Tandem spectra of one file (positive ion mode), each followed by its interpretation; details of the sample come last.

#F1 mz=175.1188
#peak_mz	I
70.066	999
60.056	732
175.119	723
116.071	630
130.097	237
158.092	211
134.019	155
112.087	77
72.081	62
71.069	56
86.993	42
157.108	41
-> The ion is C6H15N4O2+. Likely class: Carboxylic acids and derivatives. (p = 1.00). It comes off at 14 s.
Peaks: 70.066: C4H8N+; 72.081: C4H10N+; 112.087: C5H10N3+ loss of CH5NO2; 116.071: C5H10NO2+ loss of CH5N3; 130.097: C5H12N3O+ loss of CH3NO; 157.108: C6H13N4O+ loss of H2O; 158.092: C6H12N3O2+ loss of NH3; 175.119: C6H15N4O2+ (precursor)

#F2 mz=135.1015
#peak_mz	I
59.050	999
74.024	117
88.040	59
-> C6H15O3+; most likely C6H14O3 as [M+H]+. No structure assigned. Likely class: Organooxygen compounds. (p = 0.97). It comes off at 35 s.
Peaks: 59.050: C3H7O+ loss of C3H8O2

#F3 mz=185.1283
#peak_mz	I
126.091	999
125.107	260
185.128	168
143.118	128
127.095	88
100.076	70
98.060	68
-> The ion is C9H17N2O2+. (p = 1.00). It comes off at 43 s.
Peaks: 98.060: C5H8NO+ loss of C4H9NO; 100.076: C5H10NO+ loss of C4H7NO; 125.107: C7H13N2+ loss of C2H4O2; 126.091: C7H12NO+ loss of C2H5NO; 143.118: C7H15N2O+ loss of C2H2O; 185.128: C9H17N2O2+ (precursor)

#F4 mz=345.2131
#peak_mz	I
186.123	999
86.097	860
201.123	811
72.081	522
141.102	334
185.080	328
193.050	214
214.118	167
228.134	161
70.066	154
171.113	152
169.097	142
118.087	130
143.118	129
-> C15H29N4O5+; most likely C15H28N4O5 as [M+H]+. No structure assigned. (p = 0.94). It comes off at 128 s.
Peaks: 70.066: C4H8N+; 72.081: C4H10N+; 86.097: C5H12N+; 118.087: C5H12NO2+; 141.102: C7H13N2O+; 143.118: C7H15N2O+; 169.097: C8H13N2O2+; 171.113: C8H15N2O2+; 185.080: C9H13O4+; 186.123: C8H16N3O2+; 201.123: C9H17N2O3+; 214.118: C9H16N3O3+; 228.134: C10H18N3O3+

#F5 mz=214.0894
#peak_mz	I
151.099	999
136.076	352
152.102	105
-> C10H16NO2S+; most likely C10H15NO2S as [M+H]+. No structure assigned. Likely class: Pyridines and derivatives. (p = 0.97). It comes off at 40 s.
Peaks: 136.076: C8H10NO+ loss of C2H6OS; 151.099: C9H13NO+•
Structure candidates for C10H15NO2S [M+H]+, most likely first: 4-methoxy-3,5-dimethyl-2-(methylsulfinylmethyl)pyridine, COc1c(C)cnc(CS(C)=O)c1C, p=0.45; something else, p=0.55

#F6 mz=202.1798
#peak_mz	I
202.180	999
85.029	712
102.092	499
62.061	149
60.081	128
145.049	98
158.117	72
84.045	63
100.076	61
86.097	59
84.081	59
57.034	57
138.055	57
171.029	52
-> The ion is C11H24NO2+. (p = 0.92). It comes off at 20 s.
Peaks: 57.034: C3H5O+; 60.081: C3H10N+; 62.061: C2H8NO+; 84.045: C4H6NO+; 84.081: C5H10N+; 85.029: C4H5O2+; 86.097: C5H12N+; 100.076: C5H10NO+; 102.092: C5H12NO+; 158.117: C8H16NO2+ loss of C3H8; 202.180: C11H24NO2+ (precursor)

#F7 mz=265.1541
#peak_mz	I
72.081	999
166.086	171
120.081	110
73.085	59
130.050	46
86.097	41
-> Valylphenylalanine, C14H20N2O3, [M+H]+, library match (level 2). SMILES CC(C)C(N)C(O)=NC(Cc1ccccc1)C(=O)O. Compound class: Carboxylic acids and derivatives. It comes off at 123 s.
Peaks: 72.081: C4H10N+ (*C(N)C(C)C); 86.097: C5H12N+; 120.081: C8H10N+ phenylalanine immonium; 166.086: C9H12NO2+ loss of C5H9NO

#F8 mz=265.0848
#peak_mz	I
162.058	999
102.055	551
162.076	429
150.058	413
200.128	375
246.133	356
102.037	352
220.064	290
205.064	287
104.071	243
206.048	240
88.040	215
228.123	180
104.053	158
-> C9H17N2O5S+; most likely C9H16N2O5S as [M+H]+. No structure assigned. Likely class: Carboxylic acids and derivatives. (p = 0.95). It comes off at 24 s.
Peaks: 88.040: C3H6NO2+; 102.037: C4H8NS+; 102.055: C4H8NO2+; 104.053: C4H10NS+; 104.071: C4H10NO2+; 150.058: C5H12NO2S+; 162.058: C6H12NO2S+; 162.076: C6H12NO4+; 205.064: C7H13N2O3S+ loss of C2H4O2; 206.048: C7H12NO4S+ loss of C2H5NO; 220.064: C8H14NO4S+ loss of CH3NO

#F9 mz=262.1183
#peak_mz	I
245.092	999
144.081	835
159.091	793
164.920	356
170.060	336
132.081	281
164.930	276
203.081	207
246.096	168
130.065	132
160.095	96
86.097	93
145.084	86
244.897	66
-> Level 3: C13H15N3O3 | [M+H]+ | Trp-gly or isomer | NC(Cc1c[nH]c2ccccc12)C(=O)NCC(=O)O. Belongs to Carboxylic acids and derivatives. It comes off at 75 s.
Peaks: 130.065: C9H8N+; 132.081: C9H10N+; 144.081: C10H10N+; 159.091: C10H11N2+; 170.060: C11H8NO+ loss of C2H8N2O2; 203.081: C11H11N2O2+ loss of C2H5NO; 245.092: C13H13N2O3+ loss of NH3

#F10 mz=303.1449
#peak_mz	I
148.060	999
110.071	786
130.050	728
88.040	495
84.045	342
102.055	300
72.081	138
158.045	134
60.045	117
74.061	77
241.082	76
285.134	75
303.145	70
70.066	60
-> C15H19N4O3+; most likely C15H18N4O3 as [M+H]+. No structure assigned. Likely class: Carboxylic acids and derivatives. (p = 0.96). It comes off at 26 s.
Peaks: 60.045: C2H6NO+; 70.066: C4H8N+; 72.081: C4H10N+; 74.061: C3H8NO+; 84.045: C4H6NO+; 88.040: C3H6NO2+; 102.055: C4H8NO2+; 110.071: C5H8N3+; 130.050: C5H8NO3+; 303.145: C15H19N4O3+ (precursor)
Structure candidates for C15H18N4O3 [M+H]+, most likely first: Histidinyl-Phenylalanine, NC(Cc1cnc[nH]1)C(=O)NC(Cc1ccccc1)C(=O)O, p=0.32; Phe-his, NC(Cc1ccccc1)C(=O)NC(Cc1cnc[nH]1)C(=O)O, p=0.04; something else, p=0.64

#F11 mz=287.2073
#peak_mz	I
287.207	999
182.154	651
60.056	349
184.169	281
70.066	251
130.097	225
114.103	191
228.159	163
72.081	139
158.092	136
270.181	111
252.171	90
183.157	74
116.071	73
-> C13H27N4O3+; most likely C13H26N4O3 as [M+H]+. No structure assigned. Likely class: Carboxylic acids and derivatives. (p = 0.98). It comes off at 65 s.
Peaks: 70.066: C4H8N+; 72.081: C4H10N+; 114.103: C5H12N3+; 116.071: C5H10NO2+; 130.097: C5H12N3O+; 158.092: C6H12N3O2+; 182.154: C11H20NO+; 184.169: C11H22NO+; 228.159: C12H22NO3+ loss of CH5N3; 252.171: C13H22N3O2+ loss of H2O + NH3; 270.181: C13H24N3O3+ loss of NH3; 287.207: C13H27N4O3+ (precursor)

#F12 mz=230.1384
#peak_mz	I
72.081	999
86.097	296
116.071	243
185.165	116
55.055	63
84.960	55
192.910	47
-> C11H20NO4+; most likely C11H19NO4 as [M+H]+. No structure assigned. Likely class: Carboxylic acids and derivatives. (p = 0.92). It comes off at 66 s.
Peaks: 55.055: C4H7+; 72.081: C4H10N+; 86.097: C5H12N+; 116.071: C5H10NO2+

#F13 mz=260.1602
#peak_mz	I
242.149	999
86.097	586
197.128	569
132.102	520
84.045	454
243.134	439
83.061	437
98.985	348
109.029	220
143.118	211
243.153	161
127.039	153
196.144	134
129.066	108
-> C11H22N3O4+; most likely C11H21N3O4 as [M+H]+. No structure assigned. Likely class: Carboxylic acids and derivatives. (p = 0.97). It comes off at 36 s.
Peaks: 83.061: C4H7N2+; 84.045: C4H6NO+; 86.097: C5H12N+; 109.029: C6H5O2+; 127.039: C6H7O3+; 129.066: C5H9N2O2+; 132.102: C6H14NO2+; 143.118: C7H15N2O+; 196.144: C10H18N3O+ loss of CH2O2 + H2O; 197.128: C10H17N2O2+ loss of CH5NO2; 242.149: C11H20N3O3+ loss of H2O; 243.134: C11H19N2O4+ loss of NH3
Structure candidates for C11H21N3O4 [M+H]+, most likely first: Gln-Ile, CCC(C)C(NC(=O)C(N)CCC(N)=O)C(=O)O, p=0.10; Gln-Leu, CC(C)CC(NC(=O)C(N)CCC(N)=O)C(=O)O, p=0.06; something else, p=0.84

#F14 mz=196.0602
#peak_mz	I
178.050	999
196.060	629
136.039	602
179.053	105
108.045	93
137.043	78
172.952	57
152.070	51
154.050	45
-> Putatively N-Acetyl Mesalazine (C9H9NO4, [M+H]+): CC(=O)Nc1ccc(O)c(C(=O)O)c1. (Benzenoids / Benzene and substituted derivatives). It comes off at 113 s.
Peaks: 108.045: C6H6NO+ loss of C3H4O3; 136.039: C7H6NO2+ loss of C2H4O2; 152.070: C8H10NO2+ loss of CO2; 154.050: C7H8NO3+ loss of C2H2O; 178.050: C9H8NO3+ loss of H2O; 196.060: C9H10NO4+ (precursor)

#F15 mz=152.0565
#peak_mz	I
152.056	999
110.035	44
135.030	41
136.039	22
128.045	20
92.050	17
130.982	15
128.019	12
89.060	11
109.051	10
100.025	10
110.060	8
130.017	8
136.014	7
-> The ion is C5H6N5O+. (p = 1.00). It comes off at 22 s.
Peaks: 109.051: C4H5N4+ loss of HNCO; 110.035: C4H4N3O+ loss of CH2N2; 135.030: C5H3N4O+ loss of NH3; 136.039: C5H4N4O+•; 152.056: C5H6N5O+ (precursor)

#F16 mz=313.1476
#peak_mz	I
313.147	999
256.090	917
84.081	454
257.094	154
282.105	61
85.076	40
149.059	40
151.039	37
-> [M+H]+, C17H20N4S, Cc1cc2c(s1)Nc1ccccc1N=C2N1CCN(C)CC1, olanzapine [level 2] Alternative with the same formula: Cc1cc2c(s1)=Nc1ccccc1NC=2N1CCN(C)CC1. Compound class: Organoheterocyclic compounds / Benzodiazepines. It comes off at 110 s.
Peaks: 84.081: C5H10N+; 85.076: C4H9N2+; 256.090: C14H14N3S+ loss of C3H7N; 282.105: C16H16N3S+ loss of CH5N; 313.147: C17H21N4S+ (precursor)

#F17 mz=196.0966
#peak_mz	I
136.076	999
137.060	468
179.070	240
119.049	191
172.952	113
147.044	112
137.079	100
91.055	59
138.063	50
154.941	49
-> Level 3: C10H13NO3 | [M+H]+ | Tyrosine methyl ester or isomer | COC(=O)C(N)Cc1ccc(O)cc1. Belongs to Organic acids and derivatives / Carboxylic acids and derivatives. It comes off at 39 s.
Peaks: 91.055: C7H7+; 119.049: C8H7O+ loss of C2H7NO2; 136.076: C8H10NO+ loss of C2H4O2; 137.060: C8H9O2+ loss of C2H5NO; 147.044: C9H7O2+ loss of CH7NO; 179.070: C10H11O3+ loss of NH3

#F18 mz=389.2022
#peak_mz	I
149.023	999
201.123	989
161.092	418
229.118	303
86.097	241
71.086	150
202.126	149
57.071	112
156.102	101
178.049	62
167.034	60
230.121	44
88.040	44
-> C16H29N4O7+; most likely C16H28N4O7 as [M+H]+. No structure assigned. Likely class: Polypeptides. (p = 0.99). It comes off at 53 s.
Peaks: 57.071: C4H9+; 71.086: C5H11+; 86.097: C5H12N+; 88.040: C3H6NO2+; 149.023: C8H5O3+; 156.102: C8H14NO2+; 161.092: C6H13N2O3+; 167.034: C8H7O4+; 178.049: C9H8NO3+; 201.123: C9H17N2O3+; 229.118: C10H17N2O4+
Structure candidates for C16H28N4O7 [M+H]+, most likely first: CCC(C)C(NC(=O)C(N)CC(=O)O)C(=O)NC(C)C(=O)NC(C)C(=O)O (in silico), p=0.08; CC(C)CC(NC(=O)C(N)CC(=O)O)C(=O)NC(C)C(=O)NC(C)C(=O)O (in silico), p=0.07; something else, p=0.85

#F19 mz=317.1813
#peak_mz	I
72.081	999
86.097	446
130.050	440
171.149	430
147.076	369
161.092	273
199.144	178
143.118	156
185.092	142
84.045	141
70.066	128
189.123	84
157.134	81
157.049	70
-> C13H25N4O5+; most likely C13H24N4O5 as [M+H]+. No structure assigned. (p = 0.98). It comes off at 26 s.
Peaks: 70.066: C4H8N+; 72.081: C4H10N+; 84.045: C4H6NO+; 86.097: C5H12N+; 130.050: C5H8NO3+; 143.118: C7H15N2O+; 147.076: C5H11N2O3+; 157.049: C7H9O4+; 157.134: C8H17N2O+; 161.092: C6H13N2O3+; 171.149: C9H19N2O+; 185.092: C8H13N2O3+; 189.123: C8H17N2O3+; 199.144: C10H19N2O2+

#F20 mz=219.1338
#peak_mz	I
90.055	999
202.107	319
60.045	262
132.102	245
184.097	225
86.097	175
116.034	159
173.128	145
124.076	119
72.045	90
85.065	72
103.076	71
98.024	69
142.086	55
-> C9H19N2O4+; most likely C9H18N2O4 as [M+H]+. No structure assigned. Likely class: Carboxylic acids and derivatives. (p = 0.96). It comes off at 35 s.
Peaks: 60.045: C2H6NO+; 72.045: C3H6NO+; 85.065: C5H9O+; 86.097: C5H12N+; 90.055: C3H8NO2+; 98.024: C4H4NO2+; 103.076: C5H11O2+; 116.034: C4H6NO3+; 124.076: C7H10NO+ loss of C2H9NO3; 132.102: C6H14NO2+ loss of C3H5NO2; 142.086: C7H12NO2+ loss of C2H7NO2; 173.128: C8H17N2O2+ loss of CH2O2; 184.097: C9H14NO3+ loss of H2O + NH3; 202.107: C9H16NO4+ loss of NH3
Structure candidates for C9H18N2O4 [M+H]+, most likely first: Pantothenamide, CC(C)(CO)C(O)C(=O)NCCC(N)=O, p=0.47; CC(C)(CN)C(O)C(=O)NCCC(=O)O, p=0.04; something else, p=0.49

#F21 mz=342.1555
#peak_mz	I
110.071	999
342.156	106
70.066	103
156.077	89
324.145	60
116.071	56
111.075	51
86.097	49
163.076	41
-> The ion is C17H20N5O3+. Likely class: Carboxylic acids and derivatives. (p = 1.00). It comes off at 37 s.
Peaks: 70.066: C4H8N+; 86.097: C5H12N+; 110.071: C5H8N3+; 116.071: C5H10NO2+; 156.077: C6H10N3O2+; 163.076: C10H11O2+; 324.145: C17H18N5O2+ loss of H2O; 342.156: C17H20N5O3+ (precursor)

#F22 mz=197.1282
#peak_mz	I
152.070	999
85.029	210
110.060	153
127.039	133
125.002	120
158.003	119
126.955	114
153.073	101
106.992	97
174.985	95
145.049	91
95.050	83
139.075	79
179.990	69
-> The ion is C10H17N2O2+. (p = 0.91). It comes off at 47 s.
Peaks: 85.029: C4H5O2+; 95.050: C6H7O+; 110.060: C6H8NO+ loss of C4H9NO; 139.075: C8H11O2+ loss of C2H6N2; 152.070: C8H10NO2+ loss of C2H7N
Structure candidates for C10H13NO2 [M+NH4]+, most likely first: phenacetin, CCOc1ccc(NC(C)=O)cc1, p=0.11; something else, p=0.89

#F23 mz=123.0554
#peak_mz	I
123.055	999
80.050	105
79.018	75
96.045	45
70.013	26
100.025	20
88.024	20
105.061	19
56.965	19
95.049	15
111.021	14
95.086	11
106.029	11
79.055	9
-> Best structure, with high confidence: Nicotinamide, NC(=O)c1cccnc1 (C6H6N2O, [M+H]+). Likely class: Pyridines and derivatives. (p = 0.91). It comes off at 30 s.
Peaks: 79.018: C5H3O+ loss of CH4N2; 80.050: C5H6N+ loss of HNCO; 96.045: C5H6NO+ loss of HCN; 106.029: C6H4NO+ loss of NH3; 123.055: C6H7N2O+ (precursor)
Structure candidates for C6H6N2O [M+H]+, most likely first: Nicotinamide, NC(=O)c1cccnc1, p=0.91; something else, p=0.09

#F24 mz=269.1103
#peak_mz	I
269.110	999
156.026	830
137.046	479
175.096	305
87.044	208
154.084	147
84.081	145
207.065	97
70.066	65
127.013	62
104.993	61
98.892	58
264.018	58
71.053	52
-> C10H18N2NaO5+; most likely C10H18N2O5 as [M+Na]+. No structure assigned. Likely class: Carboxylic acids and derivatives. (p = 0.97). It comes off at 42 s.
Peaks: 70.066: C4H8N+; 84.081: C5H10N+; 87.044: C4H7O2+; 137.046: C4H9O5+; 154.084: C6H13NNaO2+; 156.026: C4H7NNaO4+; 175.096: C8H15O4+ loss of C2H3N2NaO; 269.110: C10H18N2NaO5+ (precursor)
Structure candidates for C10H18N2O5 [M+Na]+, most likely first: Ile-Asp, CCC(C)C(N)C(=O)NC(CC(=O)O)C(=O)O, p=0.07; aspartylleucine, CC(C)CC(NC(=O)C(N)CC(=O)O)C(=O)O, p=0.06; Leu-Asp, CC(C)CC(N)C(=O)NC(CC(=O)O)C(=O)O, p=0.03; something else, p=0.84

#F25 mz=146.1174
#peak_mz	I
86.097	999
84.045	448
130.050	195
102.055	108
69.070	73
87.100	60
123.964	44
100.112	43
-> The ion is C7H16NO2+. (p = 1.00). It comes off at 46 s.
Peaks: 69.070: C5H9+ loss of C2H7NO2; 84.045: C4H6NO+ loss of C3H10O; 86.097: C5H12N+ loss of C2H4O2; 100.112: C6H14N+ loss of CH2O2; 102.055: C4H8NO2+ loss of C3H8

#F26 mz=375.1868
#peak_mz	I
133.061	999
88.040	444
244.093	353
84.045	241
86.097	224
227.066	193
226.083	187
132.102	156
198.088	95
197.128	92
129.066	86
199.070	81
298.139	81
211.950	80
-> C15H27N4O7+; most likely C15H26N4O7 as [M+H]+. No structure assigned. (p = 0.97). It comes off at 49 s.
Peaks: 84.045: C4H6NO+; 86.097: C5H12N+; 88.040: C3H6NO2+; 129.066: C5H9N2O2+; 132.102: C6H14NO2+; 133.061: C4H9N2O3+; 197.128: C10H17N2O2+; 198.088: C8H12N3O3+; 226.083: C9H12N3O4+; 227.066: C9H11N2O5+; 244.093: C9H14N3O5+; 298.139: C13H20N3O5+ loss of C2H7NO2
Structure candidates for C15H26N4O7 [M+H]+, most likely first: Asp-Gln-Leu, CC(C)CC(NC(=O)C(CCC(N)=O)NC(=O)C(N)CC(=O)O)C(=O)O, p=0.09; Asp-Gln-Ile, CCC(C)C(NC(=O)C(CCC(N)=O)NC(=O)C(N)CC(=O)O)C(=O)O, p=0.04; something else, p=0.87

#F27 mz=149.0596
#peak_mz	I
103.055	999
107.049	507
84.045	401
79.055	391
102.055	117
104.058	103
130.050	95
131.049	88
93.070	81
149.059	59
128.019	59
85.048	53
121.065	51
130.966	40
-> C9H9O2+; most likely C9H8O2 as [M+H]+. No structure assigned. (p = 0.99). It comes off at 31 s.
Peaks: 79.055: C6H7+ loss of C3H2O2; 93.070: C7H9+ loss of C2O2; 103.055: C8H7+ loss of CH2O2; 107.049: C7H7O+ loss of C2H2O; 121.065: C8H9O+ loss of CO; 131.049: C9H7O+ loss of H2O; 149.059: C9H9O2+ (precursor)

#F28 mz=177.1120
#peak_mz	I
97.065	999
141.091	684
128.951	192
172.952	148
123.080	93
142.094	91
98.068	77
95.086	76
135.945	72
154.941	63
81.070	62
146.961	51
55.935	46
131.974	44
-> C8H17O4+; most likely C8H16O4 as [M+H]+. No structure assigned. (p = 0.94). It comes off at 43 s.
Peaks: 81.070: C6H9+ loss of C2H8O4; 95.086: C7H11+ loss of CH6O4; 97.065: C6H9O+ loss of C2H8O3; 123.080: C8H11O+ loss of 3 H2O; 141.091: C8H13O2+ loss of 2 H2O
Structure candidates for C8H16O4 [M+H]+, most likely first: CC(O)C1(O)CCC(O)OC1C (in silico), p=0.18; 2,3-Dihydropyrenophorolic acid, CC(O)CCC(O)CCC(=O)O, p=0.04; something else, p=0.78

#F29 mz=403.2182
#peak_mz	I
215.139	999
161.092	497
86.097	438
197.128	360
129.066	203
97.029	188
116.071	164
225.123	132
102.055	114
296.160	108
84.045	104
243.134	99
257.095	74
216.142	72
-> C17H31N4O7+; most likely C17H30N4O7 as [M+H]+. No structure assigned. Likely class: Polypeptides. (p = 0.98). It comes off at 51 s.
Peaks: 84.045: C4H6NO+; 86.097: C5H12N+; 97.029: C5H5O2+; 102.055: C4H8NO2+; 116.071: C5H10NO2+; 129.066: C5H9N2O2+; 161.092: C6H13N2O3+; 197.128: C10H17N2O2+; 215.139: C10H19N2O3+; 225.123: C11H17N2O3+; 243.134: C11H19N2O4+; 296.160: C14H22N3O4+
Structure candidates for C17H30N4O7 [M+H]+, most likely first: CC(C)CC(NC(=O)C(N)CCC(=O)O)C(=O)NC(C)C(=O)NC(C)C(=O)O (in silico), p=0.06; CCC(C)C(NC(=O)C(N)CCC(=O)O)C(=O)NC(C)C(=O)NC(C)C(=O)O (in silico), p=0.06; something else, p=0.88

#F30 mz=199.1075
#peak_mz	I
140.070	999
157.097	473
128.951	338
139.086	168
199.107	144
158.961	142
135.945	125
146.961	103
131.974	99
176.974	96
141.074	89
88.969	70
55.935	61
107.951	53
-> C9H15N2O3+; most likely C9H14N2O3 as [M+H]+. No structure assigned. (p = 0.95). It comes off at 33 s.
Peaks: 139.086: C7H11N2O+ loss of C2H4O2; 140.070: C7H10NO2+ loss of C2H5NO; 157.097: C7H13N2O2+ loss of C2H2O; 199.107: C9H15N2O3+ (precursor)

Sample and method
Sample origin: Homo sapiens
Instrument: Q Exactive
Study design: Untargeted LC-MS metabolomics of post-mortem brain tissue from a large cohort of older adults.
Material: brain tissue
Data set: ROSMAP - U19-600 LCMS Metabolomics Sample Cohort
Keywords: brain
